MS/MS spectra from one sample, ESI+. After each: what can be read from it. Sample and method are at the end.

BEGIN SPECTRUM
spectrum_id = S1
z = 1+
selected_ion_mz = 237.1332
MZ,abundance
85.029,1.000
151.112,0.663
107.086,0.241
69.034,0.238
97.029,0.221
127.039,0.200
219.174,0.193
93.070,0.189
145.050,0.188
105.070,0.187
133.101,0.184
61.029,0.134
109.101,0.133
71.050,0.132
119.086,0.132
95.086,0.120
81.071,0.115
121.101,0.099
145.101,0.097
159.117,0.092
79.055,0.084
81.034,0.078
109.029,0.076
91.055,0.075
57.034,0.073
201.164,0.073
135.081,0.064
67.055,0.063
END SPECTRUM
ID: Likely formula C10H20O6 ([M+H]+, ion C10H21O6+). (p = 1.00). Collision energy 27.5.
Peak formulas, by exact mass: 135.081 C9H11O+ | 127.039 C6H7O3+ | 121.101 C9H13+ | 119.086 C9H11+ | 109.101 C8H13+ | 109.029 C6H5O2+ | 107.086 C8H11+ | 105.070 C8H9+ | 97.029 C5H5O2+ | 95.086 C7H11+ | 93.070 C7H9+ | 91.055 C7H7+ | 85.029 C4H5O2+ | 81.071 C6H9+ | 81.034 C5H5O+ | 79.055 C6H7+ | 71.050 C4H7O+ | 69.034 C4H5O+ | 67.055 C5H7+ | 61.029 C2H5O2+ | 57.034 C3H5O+

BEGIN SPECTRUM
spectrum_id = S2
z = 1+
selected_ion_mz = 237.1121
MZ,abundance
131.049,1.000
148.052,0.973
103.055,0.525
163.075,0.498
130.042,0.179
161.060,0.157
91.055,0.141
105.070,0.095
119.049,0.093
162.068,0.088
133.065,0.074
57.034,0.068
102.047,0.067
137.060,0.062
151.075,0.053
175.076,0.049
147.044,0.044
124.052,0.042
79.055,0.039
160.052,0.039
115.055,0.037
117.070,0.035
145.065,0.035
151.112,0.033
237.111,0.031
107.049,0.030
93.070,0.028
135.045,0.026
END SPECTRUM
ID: The ion is C13H17O4+. (p = 1.00). Collision energy 27.5.
Peak formulas, by exact mass: 237.111 C13H17O4+ precursor | 175.076 C11H11O2+ | 163.075 C10H11O2+ | 161.060 C10H9O2+ | 151.075 C9H11O2+ | 148.052 C9H8O2+• | 147.044 C9H7O2+ | 137.060 C8H9O2+ | 133.065 C9H9O+ | 131.049 C9H7O+ | 130.042 C9H6O+• | 119.049 C8H7O+ | 105.070 C8H9+ | 103.055 C8H7+ | 91.055 C7H7+ | 57.034 C3H5O+

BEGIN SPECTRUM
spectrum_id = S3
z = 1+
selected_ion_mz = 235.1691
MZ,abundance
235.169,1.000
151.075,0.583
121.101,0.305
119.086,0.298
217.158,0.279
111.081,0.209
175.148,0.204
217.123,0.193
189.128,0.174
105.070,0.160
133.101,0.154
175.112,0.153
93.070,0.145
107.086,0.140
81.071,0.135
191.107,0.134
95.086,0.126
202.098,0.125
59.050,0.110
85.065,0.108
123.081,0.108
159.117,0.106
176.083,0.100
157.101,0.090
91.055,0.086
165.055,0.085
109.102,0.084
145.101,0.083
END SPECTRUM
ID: The ion is C15H23O2+. (p = 1.00). Collision energy 27.5.
Peak formulas, by exact mass: 235.169 C15H23O2+ precursor | 217.158 C15H21O+ | 191.107 C12H15O2+ | 189.128 C13H17O+ | 175.148 C13H19+ | 175.112 C12H15O+ | 159.117 C12H15+ | 157.101 C12H13+ | 151.075 C9H11O2+ | 145.101 C11H13+ | 133.101 C10H13+ | 123.081 C8H11O+ | 121.101 C9H13+ | 119.086 C9H11+ | 111.081 C7H11O+ | 109.102 C8H13+ | 107.086 C8H11+ | 105.070 C8H9+ | 95.086 C7H11+ | 93.070 C7H9+ | 91.055 C7H7+ | 85.065 C5H9O+ | 81.071 C6H9+ | 59.050 C3H7O+

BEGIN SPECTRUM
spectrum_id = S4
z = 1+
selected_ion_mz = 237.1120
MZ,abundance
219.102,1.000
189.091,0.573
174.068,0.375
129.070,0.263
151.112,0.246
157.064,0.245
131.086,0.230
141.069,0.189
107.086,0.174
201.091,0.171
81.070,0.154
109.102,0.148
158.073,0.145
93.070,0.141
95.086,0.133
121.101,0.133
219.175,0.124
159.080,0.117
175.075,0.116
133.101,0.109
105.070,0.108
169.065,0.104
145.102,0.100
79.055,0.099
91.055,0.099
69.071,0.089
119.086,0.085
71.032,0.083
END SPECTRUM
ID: The ion is C13H17O4+. (p = 0.99). Collision energy 27.5.
Peak formulas, by exact mass: 219.102 C13H15O3+ | 201.091 C13H13O2+ | 189.091 C12H13O2+ | 175.075 C11H11O2+ | 174.068 C11H10O2+• | 169.065 C12H9O+ | 159.080 C11H11O+ | 158.073 C11H10O+• | 157.064 C11H9O+ | 151.112 C10H15O+ | 145.102 C11H13+ | 141.069 C11H9+ | 133.101 C10H13+ | 131.086 C10H11+ | 129.070 C10H9+ | 121.101 C9H13+ | 119.086 C9H11+ | 109.102 C8H13+ | 107.086 C8H11+ | 105.070 C8H9+ | 95.086 C7H11+ | 93.070 C7H9+ | 91.055 C7H7+ | 81.070 C6H9+ | 79.055 C6H7+ | 69.071 C5H9+

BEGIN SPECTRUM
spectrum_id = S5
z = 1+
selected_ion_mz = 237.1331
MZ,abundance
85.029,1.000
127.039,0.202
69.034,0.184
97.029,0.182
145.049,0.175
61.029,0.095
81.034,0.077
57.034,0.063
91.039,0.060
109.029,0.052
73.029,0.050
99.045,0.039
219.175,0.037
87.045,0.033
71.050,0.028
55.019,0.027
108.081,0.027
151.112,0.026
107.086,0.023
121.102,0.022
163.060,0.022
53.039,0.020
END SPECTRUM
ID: Likely formula C10H20O6 ([M+H]+, ion C10H21O6+). (p = 0.98). Collision energy 27.5.
Peak formulas, by exact mass: 127.039 C6H7O3+ | 109.029 C6H5O2+ | 97.029 C5H5O2+ | 91.039 C3H7O3+ | 85.029 C4H5O2+ | 81.034 C5H5O+ | 73.029 C3H5O2+ | 69.034 C4H5O+ | 61.029 C2H5O2+ | 57.034 C3H5O+
Candidates for C10H20O6 [M+H]+, with the chance of each: Butyl-a-glucopyranoside, CCCCOC1OC(CO)C(O)C(O)C1O (0.24) | 2-butoxy-5-[(1R)-1,2-dihydroxyethyl]oxolane-3,4-diol, CCCCOC1OC(C(O)CO)C(O)C1O (0.04) | none of these (0.72)

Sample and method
Species named by the depositors: Schisandra chinensis
Instrument: Q Exactive
Data set: Reference metabolome of Schisandra chinensis, several tissues, redundant spectra removed
